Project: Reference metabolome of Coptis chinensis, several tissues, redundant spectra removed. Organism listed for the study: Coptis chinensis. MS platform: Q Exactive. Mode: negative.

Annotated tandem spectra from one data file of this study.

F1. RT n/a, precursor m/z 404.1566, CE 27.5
strong (>30%): 101.0246 [C4H5O3-] 263.1142 [C11H19O7-]
medium (5-30%): 59.0137 [C2H3O2-] 71.0138 [C3H3O2-] 73.0293 [C3H5O2-] 83.0510 [C5H7O-] 89.0244 [C3H5O3-] 146.9728 161.0460 [C6H9O5-] 186.9912
Assignment: Best ion formula, uncertain: C17H26NO10-. Estimated probability 0.55.

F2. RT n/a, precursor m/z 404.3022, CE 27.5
strong (>30%): 404.3024 [precursor]
medium (5-30%): 74.0248 [C2H4NO2-] 100.0405 [C4H6NO2-] 118.0511 [C4H8NO3-] 225.2224 [C15H29O-] 253.2169 [C16H29O2-] 255.2330 [C16H31O2-] 356.2815 [C20H38NO4- loss of CH4O2] 374.2913 [C20H40NO5- loss of CH2O]
weak (<5%): 68.0506 [C4H6N-] 86.0611 [C4H8NO-] 116.0357 [C4H6NO3-] 130.0508 [C5H8NO3-] 276.2695 [C19H34N-]
Assignment: Best ion formula, uncertain: C21H42NO6-. Estimated probability 0.64.

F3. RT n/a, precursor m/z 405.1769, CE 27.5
strong (>30%): 59.0138 [C2H3O2-] 139.1129 [C9H15O-] 181.1234 [C11H17O2-] 183.1029 [C10H15O3-] 225.1139 [C12H17O4-] 243.1237 [C12H19O5-] 285.1349 [C14H21O6-] 345.1560 [C16H25O8- loss of C2H4O2] 405.1756 [precursor]
medium (5-30%): 101.0243 [C4H5O3-] 199.1340 [C11H19O3-] 207.1026 [C12H15O3-] 315.1457 [C15H23O7- loss of C3H6O3]
weak (<5%): 71.0139 [C3H3O2-] 257.1397 [C13H21O5-]
Assignment: Ion formula C18H29O10-; adduct and structure open. Estimated probability 1.00.

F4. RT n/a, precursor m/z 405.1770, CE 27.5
strong (>30%): 181.1235 [C11H17O2-] 225.1131 [C12H17O4-] 405.1768 [precursor]
medium (5-30%): 59.0138 [C2H3O2-] 71.0137 [C3H3O2-] 89.0243 [C3H5O3-] 101.0243 [C4H5O3-] 113.0244 [C5H5O3-] 163.1127 [C11H15O-]
weak (<5%): 119.0349 [C4H7O4-]
Assignment: Ion formula C18H29O10-; adduct and structure open. Class: Fatty Acyls. Estimated probability 1.00.

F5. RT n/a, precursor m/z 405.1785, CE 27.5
strong (>30%): 225.1134 [C12H17O4-] 243.1238 [C12H19O5-]
medium (5-30%): 59.0138 [C2H3O2-] 99.0086 [C4H3O3-] 101.0242 [C4H5O3-] 181.1237 [C11H17O2-] 199.1346 [C11H19O3-] 207.1032 [C12H15O3-] 223.1344 [C13H19O3-] 315.1443 [C15H23O7- loss of C3H6O3] 405.1744 [precursor]
weak (<5%): 71.0137 [C3H3O2-]
Assignment: Likely formula C18H30O10 ([M-H]-, ion C18H29O10-). Estimated probability 0.98.

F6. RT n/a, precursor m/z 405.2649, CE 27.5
strong (>30%): 121.0295 [C7H5O2-] 167.0351 [C8H7O4-] 255.2333 [C16H31O2-] 405.2646 [precursor]
medium (5-30%): 123.0456 [C7H7O2-] 139.0402 [C7H7O3-] 149.0245 [C8H5O3-]
Assignment: Ion formula C24H37O5-; adduct and structure open. Estimated probability 0.99.

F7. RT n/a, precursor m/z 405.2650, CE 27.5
strong (>30%): 405.2654 [precursor]
medium (5-30%): 247.1346 [C15H19O3-] 325.2538 [C23H33O- loss of CH4O4] 369.2448 [C24H33O3- loss of 2 H2O] 387.2530 [C24H35O4- loss of H2O]
weak (<5%): 61.9883 69.1031 79.1090 155.1078 [C9H15O2-] 157.1228 [C9H17O2-] 163.0435 217.1616 231.1757 [C16H23O-] 313.2570 325.6551 343.2650 [C23H35O2- loss of CH2O3] 359.2622
Assignment: Ion formula C24H37O5-; adduct and structure open. Estimated probability 0.99.

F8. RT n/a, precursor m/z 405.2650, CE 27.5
strong (>30%): 129.0558 [C6H9O3-]
medium (5-30%): 85.0659 [C5H9O-] 111.0451 [C6H7O2-] 293.2126 [C18H29O3-] 387.2917
weak (<5%): 275.2016 [C18H27O2-]
Assignment: Ion formula C24H37O5-; adduct and structure open. Estimated probability 0.95.

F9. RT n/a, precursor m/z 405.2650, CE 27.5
strong (>30%): 129.0557 [C6H9O3-]
medium (5-30%): 85.0658 [C5H9O-] 111.0452 [C6H7O2-] 293.2130 [C18H29O3-]
weak (<5%): 275.2016 [C18H27O2-]
Assignment: Ion formula C24H37O5-; adduct and structure open. Estimated probability 0.95.

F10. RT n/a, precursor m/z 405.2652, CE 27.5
strong (>30%): 405.2650 [precursor]
weak (<5%): 59.0139 [C2H3O2-] 71.0136 [C3H3O2-] 152.0629 [C12H8-•] 239.1658 [C14H23O3-] 241.1811 [C14H25O3-] 310.1849 315.2689 [C22H35O- loss of C2H2O4] 325.2545 [C23H33O- loss of CH4O4] 341.2481 [C23H33O2- loss of CH2O2 + H2O] 343.2643 [C23H35O2- loss of CH2O3] 359.2555 361.2766 [C23H37O3- loss of CO2] 369.2424 [C24H33O3- loss of 2 H2O] 387.2556 [C24H35O4- loss of H2O]
Assignment: Ion formula C24H37O5-; adduct and structure open. Class: Steroids and steroid derivatives. Estimated probability 1.00.

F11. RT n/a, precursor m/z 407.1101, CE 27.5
strong (>30%): 259.0725 [C13H11N2O4-] 287.1040 [C15H15N2O4-] 313.0833 [C16H13N2O5- loss of C2H6O4] 407.1102 [precursor]
medium (5-30%): 59.0139 [C2H3O2-] 71.0139 [C3H3O2-] 75.0086 [C2H3O3-] 185.1181 209.1188 231.0775 [C12H11N2O3-] 244.0483 [C12H8N2O4-•] 244.0982 [C14H14NO3-] 257.0573 [C13H9N2O4-] 259.1083 [C14H15N2O3-] 271.0723 [C14H11N2O4-] 291.1015 331.0932 [C16H15N2O6- loss of C2H4O3] 375.0826 [C17H15N2O8- loss of CH4O]
Assignment: Likely formula C18H20N2O9 ([M-H]-, ion C18H19N2O9-). Estimated probability 0.91.

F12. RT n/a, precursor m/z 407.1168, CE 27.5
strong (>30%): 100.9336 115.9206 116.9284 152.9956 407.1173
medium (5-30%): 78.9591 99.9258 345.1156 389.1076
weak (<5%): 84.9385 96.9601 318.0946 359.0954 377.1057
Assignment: Unknown.

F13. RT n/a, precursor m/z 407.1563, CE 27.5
strong (>30%): 59.0138 [C2H3O2-] 71.0138 [C3H3O2-] 89.0244 [C3H5O3-] 347.1719
medium (5-30%): 85.0296 [C4H5O2-] 101.0244 [C4H5O3-] 113.0244 [C5H5O3-] 115.0766 [C6H11O2-] 119.0350 [C4H7O4-] 161.0462 [C6H9O5-] 179.0565 [C6H11O6-] 263.1140 [C11H19O7-] 407.1542 [precursor]
weak (<5%): 73.0297 [C3H5O2-]
Assignment: Ion formula C17H27O11-; adduct and structure open. Estimated probability 1.00.

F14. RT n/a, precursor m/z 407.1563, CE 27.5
strong (>30%): 59.0138 [C2H3O2-] 71.0138 [C3H3O2-] 101.0243 [C4H5O3-]
medium (5-30%): 72.9930 [C2HO3-] 73.0295 [C3H5O2-] 85.0295 [C4H5O2-] 89.0244 [C3H5O3-] 113.0244 [C5H5O3-] 119.0349 [C4H7O4-] 179.0558 [C6H11O6-] 347.1707
Assignment: Ion formula C17H27O11-; adduct and structure open. Estimated probability 1.00.

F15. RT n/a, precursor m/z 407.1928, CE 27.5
strong (>30%): 59.0138 [C2H3O2-] 89.0244 [C3H5O3-] 99.0087 [C4H3O3-] 407.1927 [precursor]
medium (5-30%): 71.0138 [C3H3O2-] 73.0296 [C3H5O2-] 85.0294 [C4H5O2-] 101.0244 [C4H5O3-] 113.0245 [C5H5O3-] 119.0350 [C4H7O4-] 149.0455 [C5H9O5-] 161.0459 [C6H9O5-] 191.0568 [C7H11O6-]
Assignment: Ion formula C18H31O10-; adduct and structure open. Estimated probability 1.00.

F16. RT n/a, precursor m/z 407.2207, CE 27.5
strong (>30%): 78.9590 [O3P-] 152.9959 [C3H6O5P-] 407.2192 [precursor]
weak (<5%): 96.9693 [H2O4P-]
Assignment: Lipid LPA 16:1 (C19H37O7P, [M-H]-); chains and positions are not fixed. Estimated probability 0.96.

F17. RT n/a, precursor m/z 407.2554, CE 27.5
strong (>30%): 96.0091 [C4H2NO2-] 407.2555 [precursor]
medium (5-30%): 61.9883 70.0298 [C3H4NO-] 113.0354 [C4H5N2O2-] 114.0197 [C4H4NO3-] 131.0462 [C4H7N2O3-] 222.1503 [C13H20NO2-] 389.2462 [C22H33N2O4- loss of H2O]
weak (<5%): 58.0297 [C2H4NO-] 59.0139 [C2H3O2-]
Assignment: Ion formula C22H35N2O5-; adduct and structure open. Class: Carboxylic acids and derivatives. Estimated probability 0.99.

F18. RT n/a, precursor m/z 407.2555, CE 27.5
strong (>30%): 96.0091 [C4H2NO2-] 407.2551 [precursor]
medium (5-30%): 58.0298 [C2H4NO-] 61.9883 70.0298 [C3H4NO-] 99.9258 100.9335 113.0356 [C4H5N2O2-] 114.0195 [C4H4NO3-] 116.9286 131.0463 [C4H7N2O3-] 222.1866 [C14H24NO-]
weak (<5%): 115.9206 389.2458 [C22H33N2O4- loss of H2O]
Assignment: Ion formula C22H35N2O5-; adduct and structure open. Class: Carboxylic acids and derivatives. Estimated probability 0.99.

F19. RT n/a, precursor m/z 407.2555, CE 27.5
strong (>30%): 96.0091 [C4H2NO2-] 407.2554 [precursor]
medium (5-30%): 58.0298 [C2H4NO-] 70.0297 [C3H4NO-] 113.0360 [C4H5N2O2-] 114.0195 [C4H4NO3-] 116.9284 131.0461 [C4H7N2O3-] 389.2450 [C22H33N2O4- loss of H2O]
weak (<5%): 61.9882 99.9257 100.9335
Assignment: Ion formula C22H35N2O5-; adduct and structure open. Estimated probability 0.99.

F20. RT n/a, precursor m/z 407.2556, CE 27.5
strong (>30%): 96.0091 [C4H2NO2-] 179.0384 407.2559 [precursor]
medium (5-30%): 61.9883 70.0298 [C3H4NO-] 79.9574 114.0194 [C4H4NO3-] 131.0463 [C4H7N2O3-] 183.1393 [C11H19O2-] 227.1297 [C12H19O4-]
weak (<5%): 58.0298 [C2H4NO-] 59.0137 [C2H3O2-] 93.9552 113.0360 [C4H5N2O2-] 121.1021 [C9H13-] 143.8587 180.9056 389.2422
Assignment: Best ion formula, uncertain: C22H35N2O5-. Estimated probability 0.67.
